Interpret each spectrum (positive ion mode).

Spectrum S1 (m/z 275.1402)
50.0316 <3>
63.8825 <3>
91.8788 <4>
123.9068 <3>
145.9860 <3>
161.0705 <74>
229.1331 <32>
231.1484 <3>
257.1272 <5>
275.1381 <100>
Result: Ion C15H19N2O3+, likely [M+H]+ of C15H18N2O3; structure open. Retention 33.1 min.
Peak formulas, by exact mass: 161.0705 C9H9N2O+ loss of C6H10O2 | 229.1331 C14H17N2O+ loss of CH2O2 | 231.1484 C14H19N2O+ loss of CO2 | 257.1272 C15H17N2O2+ loss of H2O | 275.1381 precursor

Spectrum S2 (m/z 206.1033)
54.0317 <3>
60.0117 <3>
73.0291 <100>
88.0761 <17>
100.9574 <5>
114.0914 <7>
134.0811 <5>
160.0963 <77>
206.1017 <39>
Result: Ion C8H16NO5+, likely [M+H]+ of C8H15NO5; structure open. Likely class: Carboxylic acids and derivatives. Retention 33.1 min.
Ranked candidates for C8H15NO5 [M+H]+: O=COCCN(CCO)CCOC=O (in silico), p=12% | none of these, p=88%
Peak formulas, by exact mass: 73.0291 C3H5O2+ loss of C5H11NO3 | 88.0761 C4H10NO+ loss of C4H6O4 | 114.0914 C6H12NO+ loss of C2H4O4 | 134.0811 C5H12NO3+ loss of C3H4O2 | 160.0963 C7H14NO3+ loss of CH2O2 | 206.1017 precursor

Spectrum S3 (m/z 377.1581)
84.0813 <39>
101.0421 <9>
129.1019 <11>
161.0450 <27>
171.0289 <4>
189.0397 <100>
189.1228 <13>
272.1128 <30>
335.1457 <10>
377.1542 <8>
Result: Ion C16H29N2O4S2+, likely [M+H]+ of C16H28N2O4S2; structure open. Retention 33.1 min.
Ranked candidates for C16H28N2O4S2 [M+H]+: CC(=O)NC(CCCCNC(=O)CCCCC1CCSS1)C(=O)O (in silico), p=22% | none of these, p=78%
Peak formulas, by exact mass: 84.0813 C5H10N+ | 101.0421 C5H9S+ | 129.1019 C6H13N2O+ | 161.0450 C7H13S2+ | 171.0289 C8H11S2+ | 189.0397 C8H13OS2+ loss of C8H16N2O3 | 189.1228 C8H17N2O3+ loss of C8H12OS2 | 272.1128 C13H22NOS2+ loss of C3H7NO3 | 335.1457 C14H27N2O3S2+ loss of C2H2O | 377.1542 precursor

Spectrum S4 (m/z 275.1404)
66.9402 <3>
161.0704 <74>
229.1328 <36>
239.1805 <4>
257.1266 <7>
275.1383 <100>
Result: Ion C15H19N2O3+, likely [M+H]+ of C15H18N2O3; structure open. Retention 33.2 min.
Peak formulas, by exact mass: 161.0704 C9H9N2O+ loss of C6H10O2 | 229.1328 C14H17N2O+ loss of CH2O2 | 257.1266 C15H17N2O2+ loss of H2O | 275.1383 precursor

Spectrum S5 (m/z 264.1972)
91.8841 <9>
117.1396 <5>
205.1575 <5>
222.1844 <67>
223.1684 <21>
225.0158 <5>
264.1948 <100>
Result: Composition C16H26NO2+; not identified further. Retention 33.2 min.
Peak formulas, by exact mass: 205.1575 C14H21O+ loss of C2H5NO | 222.1844 C14H24NO+ loss of C2H2O | 223.1684 C14H23O2+ loss of C2H3N | 264.1948 precursor

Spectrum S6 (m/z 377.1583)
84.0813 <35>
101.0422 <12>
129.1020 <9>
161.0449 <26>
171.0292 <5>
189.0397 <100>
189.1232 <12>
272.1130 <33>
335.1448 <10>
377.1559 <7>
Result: Ion C16H29N2O4S2+, likely [M+H]+ of C16H28N2O4S2; structure open. Retention 33.2 min.
Ranked candidates for C16H28N2O4S2 [M+H]+: CC(=O)NC(CCCCNC(=O)CCCCC1CCSS1)C(=O)O (in silico), p=22% | none of these, p=78%
Peak formulas, by exact mass: 84.0813 C5H10N+ | 101.0422 C5H9S+ | 129.1020 C6H13N2O+ | 161.0449 C7H13S2+ | 171.0292 C8H11S2+ | 189.0397 C8H13OS2+ loss of C8H16N2O3 | 189.1232 C8H17N2O3+ loss of C8H12OS2 | 272.1130 C13H22NOS2+ loss of C3H7NO3 | 335.1448 C14H27N2O3S2+ loss of C2H2O | 377.1559 precursor

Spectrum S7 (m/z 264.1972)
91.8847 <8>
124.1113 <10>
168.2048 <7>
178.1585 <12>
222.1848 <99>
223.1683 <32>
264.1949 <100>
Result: Composition C16H26NO2+; not identified further. Retention 33.2 min.
Peak formulas, by exact mass: 124.1113 C8H14N+ loss of C8H12O2 | 178.1585 C12H20N+ loss of C4H6O2 | 222.1848 C14H24NO+ loss of C2H2O | 223.1683 C14H23O2+ loss of C2H3N | 264.1949 precursor

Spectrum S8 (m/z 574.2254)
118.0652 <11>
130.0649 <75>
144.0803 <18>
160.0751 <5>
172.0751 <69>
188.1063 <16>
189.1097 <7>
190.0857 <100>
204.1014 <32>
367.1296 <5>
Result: Not annotated. Retention 33.2 min.

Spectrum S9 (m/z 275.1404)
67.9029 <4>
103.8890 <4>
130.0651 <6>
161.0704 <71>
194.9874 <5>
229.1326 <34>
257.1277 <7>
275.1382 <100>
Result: Ion C15H19N2O3+, likely [M+H]+ of C15H18N2O3; structure open. Retention 33.2 min.
Peak formulas, by exact mass: 130.0651 C9H8N+ loss of C6H11NO3 | 161.0704 C9H9N2O+ loss of C6H10O2 | 229.1326 C14H17N2O+ loss of CH2O2 | 257.1277 C15H17N2O2+ loss of H2O | 275.1382 precursor

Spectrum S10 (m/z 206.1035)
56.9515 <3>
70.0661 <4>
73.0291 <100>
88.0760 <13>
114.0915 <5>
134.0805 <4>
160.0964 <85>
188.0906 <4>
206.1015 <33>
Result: Ion C8H16NO5+, likely [M+H]+ of C8H15NO5; structure open. Likely class: Carboxylic acids and derivatives. Retention 33.2 min.
Ranked candidates for C8H15NO5 [M+H]+: O=COCCN(CCO)CCOC=O (in silico), p=12% | none of these, p=88%
Peak formulas, by exact mass: 70.0661 C4H8N+ loss of C4H8O5 | 73.0291 C3H5O2+ loss of C5H11NO3 | 88.0760 C4H10NO+ loss of C4H6O4 | 114.0915 C6H12NO+ loss of C2H4O4 | 134.0805 C5H12NO3+ loss of C3H4O2 | 160.0964 C7H14NO3+ loss of CH2O2 | 188.0906 C8H14NO4+ loss of H2O | 206.1015 precursor

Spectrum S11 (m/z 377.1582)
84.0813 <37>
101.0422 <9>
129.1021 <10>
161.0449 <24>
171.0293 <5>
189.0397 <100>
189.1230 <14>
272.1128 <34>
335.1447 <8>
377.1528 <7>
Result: Ion C16H29N2O4S2+, likely [M+H]+ of C16H28N2O4S2; structure open. Retention 33.2 min.
Ranked candidates for C16H28N2O4S2 [M+H]+: CC(=O)NC(CCCCNC(=O)CCCCC1CCSS1)C(=O)O (in silico), p=22% | none of these, p=78%
Peak formulas, by exact mass: 84.0813 C5H10N+ | 101.0422 C5H9S+ | 129.1021 C6H13N2O+ | 161.0449 C7H13S2+ | 171.0293 C8H11S2+ | 189.0397 C8H13OS2+ loss of C8H16N2O3 | 189.1230 C8H17N2O3+ loss of C8H12OS2 | 272.1128 C13H22NOS2+ loss of C3H7NO3 | 335.1447 C14H27N2O3S2+ loss of C2H2O | 377.1528 precursor

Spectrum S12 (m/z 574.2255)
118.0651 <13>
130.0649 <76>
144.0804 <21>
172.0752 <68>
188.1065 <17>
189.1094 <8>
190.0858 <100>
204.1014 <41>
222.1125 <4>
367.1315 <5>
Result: No confident match or formula. Retention 33.2 min.

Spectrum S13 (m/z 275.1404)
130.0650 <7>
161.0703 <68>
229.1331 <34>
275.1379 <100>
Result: Ion C15H19N2O3+, likely [M+H]+ of C15H18N2O3; structure open. Retention 33.2 min.
Ranked candidates for C15H18N2O3 [M+H]+: Imazamethabenz, Cc1ccc(C(=O)O)c(C2=NC(=O)C(C)(C(C)C)N2)c1, p=7% | 2-cyclopentyl-2-(7-methoxy-1H-benzimidazol-4-yl)acetic acid, COc1ccc(C(C(=O)O)C2CCCC2)c2nc[nH]c12, p=3% | 2-[(7-hydroxyisoquinolin-1-yl)amino]-2-methylpentanoic acid, CCCC(C)(Nc1nccc2ccc(O)cc12)C(=O)O, p=3% | none of these, p=87%
Peak formulas, by exact mass: 130.0650 C9H8N+ loss of C6H11NO3 | 161.0703 C9H9N2O+ loss of C6H10O2 | 229.1331 C14H17N2O+ loss of CH2O2 | 275.1379 precursor

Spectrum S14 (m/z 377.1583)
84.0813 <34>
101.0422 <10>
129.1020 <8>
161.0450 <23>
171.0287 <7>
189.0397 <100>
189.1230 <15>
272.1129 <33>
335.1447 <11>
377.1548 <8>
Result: Ion C16H29N2O4S2+, likely [M+H]+ of C16H28N2O4S2; structure open. Retention 33.2 min.
Ranked candidates for C16H28N2O4S2 [M+H]+: CC(=O)NC(CCCCNC(=O)CCCCC1CCSS1)C(=O)O (in silico), p=22% | none of these, p=78%
Peak formulas, by exact mass: 84.0813 C5H10N+ | 101.0422 C5H9S+ | 129.1020 C6H13N2O+ | 161.0450 C7H13S2+ | 171.0287 C8H11S2+ | 189.0397 C8H13OS2+ loss of C8H16N2O3 | 189.1230 C8H17N2O3+ loss of C8H12OS2 | 272.1129 C13H22NOS2+ loss of C3H7NO3 | 335.1447 C14H27N2O3S2+ loss of C2H2O | 377.1548 precursor

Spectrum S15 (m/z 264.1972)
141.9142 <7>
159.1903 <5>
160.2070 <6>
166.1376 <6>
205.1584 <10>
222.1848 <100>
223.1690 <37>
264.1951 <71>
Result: Composition C16H26NO2+; not identified further. Retention 33.2 min.
Peak formulas, by exact mass: 205.1584 C14H21O+ loss of C2H5NO | 222.1848 C14H24NO+ loss of C2H2O | 223.1690 C14H23O2+ loss of C2H3N | 264.1951 precursor

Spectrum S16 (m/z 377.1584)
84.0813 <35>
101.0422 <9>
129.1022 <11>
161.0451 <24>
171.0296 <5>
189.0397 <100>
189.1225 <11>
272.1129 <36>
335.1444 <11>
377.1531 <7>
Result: Ion C16H29N2O4S2+, likely [M+H]+ of C16H28N2O4S2; structure open. Retention 33.2 min.
Ranked candidates for C16H28N2O4S2 [M+H]+: CC(=O)NC(CCCCNC(=O)CCCCC1CCSS1)C(=O)O (in silico), p=22% | none of these, p=78%
Peak formulas, by exact mass: 84.0813 C5H10N+ | 101.0422 C5H9S+ | 129.1022 C6H13N2O+ | 161.0451 C7H13S2+ | 171.0296 C8H11S2+ | 189.0397 C8H13OS2+ loss of C8H16N2O3 | 189.1225 C8H17N2O3+ loss of C8H12OS2 | 272.1129 C13H22NOS2+ loss of C3H7NO3 | 335.1444 C14H27N2O3S2+ loss of C2H2O | 377.1531 precursor

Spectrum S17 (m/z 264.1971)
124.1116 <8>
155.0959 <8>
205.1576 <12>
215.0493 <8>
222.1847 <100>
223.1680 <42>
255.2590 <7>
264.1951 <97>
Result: Composition C16H26NO2+; not identified further. Retention 33.2 min.
Peak formulas, by exact mass: 124.1116 C8H14N+ loss of C8H12O2 | 205.1576 C14H21O+ loss of C2H5NO | 222.1847 C14H24NO+ loss of C2H2O | 223.1680 C14H23O2+ loss of C2H3N | 264.1951 precursor

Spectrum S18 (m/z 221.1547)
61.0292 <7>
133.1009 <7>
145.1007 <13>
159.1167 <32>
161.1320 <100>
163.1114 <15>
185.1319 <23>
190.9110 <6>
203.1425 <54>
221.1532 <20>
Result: Composition C14H21O2+; not identified further. Retention 33.3 min.
Peak formulas, by exact mass: 61.0292 C2H5O2+ loss of C12H16 | 133.1009 C10H13+ loss of C4H8O2 | 145.1007 C11H13+ loss of C3H8O2 | 159.1167 C12H15+ loss of C2H6O2 | 161.1320 C12H17+ loss of C2H4O2 | 163.1114 C11H15O+ loss of C3H6O | 185.1319 C14H17+ loss of 2 H2O | 203.1425 C14H19O+ loss of H2O | 221.1532 precursor

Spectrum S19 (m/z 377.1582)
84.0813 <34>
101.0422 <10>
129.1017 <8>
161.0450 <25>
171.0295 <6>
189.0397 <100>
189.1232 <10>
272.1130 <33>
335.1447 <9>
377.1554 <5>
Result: Ion C16H29N2O4S2+, likely [M+H]+ of C16H28N2O4S2; structure open. Retention 33.3 min.
Ranked candidates for C16H28N2O4S2 [M+H]+: CC(=O)NC(CCCCNC(=O)CCCCC1CCSS1)C(=O)O (in silico), p=22% | none of these, p=78%
Peak formulas, by exact mass: 84.0813 C5H10N+ | 101.0422 C5H9S+ | 129.1017 C6H13N2O+ | 161.0450 C7H13S2+ | 171.0295 C8H11S2+ | 189.0397 C8H13OS2+ loss of C8H16N2O3 | 189.1232 C8H17N2O3+ loss of C8H12OS2 | 272.1130 C13H22NOS2+ loss of C3H7NO3 | 335.1447 C14H27N2O3S2+ loss of C2H2O | 377.1554 precursor

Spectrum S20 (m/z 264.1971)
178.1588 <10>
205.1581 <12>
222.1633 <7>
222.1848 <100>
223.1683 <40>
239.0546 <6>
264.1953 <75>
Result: Composition C16H26NO2+; not identified further. Retention 33.3 min.
Peak formulas, by exact mass: 178.1588 C12H20N+ loss of C4H6O2 | 205.1581 C14H21O+ loss of C2H5NO | 222.1848 C14H24NO+ loss of C2H2O | 223.1683 C14H23O2+ loss of C2H3N | 264.1953 precursor

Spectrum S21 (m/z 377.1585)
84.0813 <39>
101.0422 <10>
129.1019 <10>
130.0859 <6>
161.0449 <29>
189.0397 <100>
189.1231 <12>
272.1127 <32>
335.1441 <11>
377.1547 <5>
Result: Ion C16H29N2O4S2+, likely [M+H]+ of C16H28N2O4S2; structure open. Retention 33.3 min.
Ranked candidates for C16H28N2O4S2 [M+H]+: CC(=O)NC(CCCCNC(=O)CCCCC1CCSS1)C(=O)O (in silico), p=22% | none of these, p=78%
Peak formulas, by exact mass: 84.0813 C5H10N+ | 101.0422 C5H9S+ | 129.1019 C6H13N2O+ | 130.0859 C6H12NO2+ | 161.0449 C7H13S2+ | 189.0397 C8H13OS2+ loss of C8H16N2O3 | 189.1231 C8H17N2O3+ loss of C8H12OS2 | 272.1127 C13H22NOS2+ loss of C3H7NO3 | 335.1441 C14H27N2O3S2+ loss of C2H2O | 377.1547 precursor

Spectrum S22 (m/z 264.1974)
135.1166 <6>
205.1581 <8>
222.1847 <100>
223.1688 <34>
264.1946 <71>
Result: Composition C16H26NO2+; not identified further. Retention 33.3 min.
Peak formulas, by exact mass: 135.1166 C10H15+ loss of C6H11NO2 | 205.1581 C14H21O+ loss of C2H5NO | 222.1847 C14H24NO+ loss of C2H2O | 223.1688 C14H23O2+ loss of C2H3N | 264.1946 precursor

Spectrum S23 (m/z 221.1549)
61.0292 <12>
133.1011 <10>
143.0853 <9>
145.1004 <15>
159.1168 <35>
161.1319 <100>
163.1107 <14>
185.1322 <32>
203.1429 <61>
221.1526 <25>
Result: Composition C14H21O2+; not identified further. Retention 33.3 min.
Peak formulas, by exact mass: 61.0292 C2H5O2+ loss of C12H16 | 133.1011 C10H13+ loss of C4H8O2 | 143.0853 C11H11+ loss of C3H10O2 | 145.1004 C11H13+ loss of C3H8O2 | 159.1168 C12H15+ loss of C2H6O2 | 161.1319 C12H17+ loss of C2H4O2 | 163.1107 C11H15O+ loss of C3H6O | 185.1322 C14H17+ loss of 2 H2O | 203.1429 C14H19O+ loss of H2O | 221.1526 precursor

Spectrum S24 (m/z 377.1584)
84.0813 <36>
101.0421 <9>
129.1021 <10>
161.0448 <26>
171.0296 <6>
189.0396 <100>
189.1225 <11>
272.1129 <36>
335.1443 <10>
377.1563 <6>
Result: Ion C16H29N2O4S2+, likely [M+H]+ of C16H28N2O4S2; structure open. Retention 33.3 min.
Ranked candidates for C16H28N2O4S2 [M+H]+: CC(=O)NC(CCCCNC(=O)CCCCC1CCSS1)C(=O)O (in silico), p=22% | none of these, p=78%
Peak formulas, by exact mass: 84.0813 C5H10N+ | 101.0421 C5H9S+ | 129.1021 C6H13N2O+ | 161.0448 C7H13S2+ | 171.0296 C8H11S2+ | 189.0396 C8H13OS2+ loss of C8H16N2O3 | 189.1225 C8H17N2O3+ loss of C8H12OS2 | 272.1129 C13H22NOS2+ loss of C3H7NO3 | 335.1443 C14H27N2O3S2+ loss of C2H2O | 377.1563 precursor

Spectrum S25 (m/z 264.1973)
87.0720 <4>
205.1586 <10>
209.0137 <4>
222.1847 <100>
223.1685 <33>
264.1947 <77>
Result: Composition C16H26NO2+; not identified further. Retention 33.3 min.
Peak formulas, by exact mass: 205.1586 C14H21O+ loss of C2H5NO | 222.1847 C14H24NO+ loss of C2H2O | 223.1685 C14H23O2+ loss of C2H3N | 264.1947 precursor

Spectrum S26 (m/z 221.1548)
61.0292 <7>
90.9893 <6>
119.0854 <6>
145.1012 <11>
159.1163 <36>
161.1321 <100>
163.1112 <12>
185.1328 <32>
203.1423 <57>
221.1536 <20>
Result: Composition C14H21O2+; not identified further. Retention 33.3 min.
Peak formulas, by exact mass: 61.0292 C2H5O2+ loss of C12H16 | 119.0854 C9H11+ loss of C5H10O2 | 145.1012 C11H13+ loss of C3H8O2 | 159.1163 C12H15+ loss of C2H6O2 | 161.1321 C12H17+ loss of C2H4O2 | 163.1112 C11H15O+ loss of C3H6O | 185.1328 C14H17+ loss of 2 H2O | 203.1423 C14H19O+ loss of H2O | 221.1536 precursor

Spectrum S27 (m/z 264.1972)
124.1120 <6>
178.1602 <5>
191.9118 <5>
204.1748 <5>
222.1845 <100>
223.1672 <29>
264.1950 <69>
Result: Ion C16H26NO2+, likely [M+H]+ of C16H25NO2; structure open. Retention 33.3 min.
Peak formulas, by exact mass: 124.1120 C8H14N+ loss of C8H12O2 | 178.1602 C12H20N+ loss of C4H6O2 | 204.1748 C14H22N+ loss of C2H4O2 | 222.1845 C14H24NO+ loss of C2H2O | 223.1672 C14H23O2+ loss of C2H3N | 264.1950 precursor

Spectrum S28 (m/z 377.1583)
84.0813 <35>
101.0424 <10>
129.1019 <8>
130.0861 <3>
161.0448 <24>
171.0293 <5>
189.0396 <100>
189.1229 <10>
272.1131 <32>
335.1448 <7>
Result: Ion C16H29N2O4S2+, likely [M+H]+ of C16H28N2O4S2; structure open. Retention 33.3 min.
Ranked candidates for C16H28N2O4S2 [M+H]+: CC(=O)NC(CCCCNC(=O)CCCCC1CCSS1)C(=O)O (in silico), p=22% | none of these, p=78%
Peak formulas, by exact mass: 84.0813 C5H10N+ | 101.0424 C5H9S+ | 129.1019 C6H13N2O+ | 161.0448 C7H13S2+ | 171.0293 C8H11S2+ | 189.0396 C8H13OS2+ loss of C8H16N2O3 | 189.1229 C8H17N2O3+ loss of C8H12OS2 | 272.1131 C13H22NOS2+ loss of C3H7NO3 | 335.1448 C14H27N2O3S2+ loss of C2H2O

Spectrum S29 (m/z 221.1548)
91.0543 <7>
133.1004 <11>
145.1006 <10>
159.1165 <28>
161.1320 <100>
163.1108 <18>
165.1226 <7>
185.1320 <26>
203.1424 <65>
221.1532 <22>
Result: Composition C14H21O2+; not identified further. Retention 33.3 min.
Peak formulas, by exact mass: 91.0543 C7H7+ loss of C7H14O2 | 133.1004 C10H13+ loss of C4H8O2 | 145.1006 C11H13+ loss of C3H8O2 | 159.1165 C12H15+ loss of C2H6O2 | 161.1320 C12H17+ loss of C2H4O2 | 163.1108 C11H15O+ loss of C3H6O | 185.1320 C14H17+ loss of 2 H2O | 203.1424 C14H19O+ loss of H2O | 221.1532 precursor

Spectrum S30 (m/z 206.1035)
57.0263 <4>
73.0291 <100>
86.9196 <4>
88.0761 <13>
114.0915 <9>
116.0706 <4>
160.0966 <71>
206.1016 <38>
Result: Ion C8H16NO5+, likely [M+H]+ of C8H15NO5; structure open. Likely class: Carboxylic acids and derivatives. Retention 33.3 min.
Ranked candidates for C8H15NO5 [M+H]+: O=COCCN(CCO)CCOC=O (in silico), p=12% | none of these, p=88%
Peak formulas, by exact mass: 73.0291 C3H5O2+ loss of C5H11NO3 | 88.0761 C4H10NO+ loss of C4H6O4 | 114.0915 C6H12NO+ loss of C2H4O4 | 116.0706 C5H10NO2+ loss of C3H6O3 | 160.0966 C7H14NO3+ loss of CH2O2 | 206.1016 precursor

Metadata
Sample origin: Streptomyces coelicolor
Mass spectrometer: Diones UltiMate 3000
Preparation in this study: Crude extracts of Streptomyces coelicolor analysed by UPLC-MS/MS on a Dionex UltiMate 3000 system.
Dataset: Streptomyces data August 2019
Tags: Streptomyces
MassIVE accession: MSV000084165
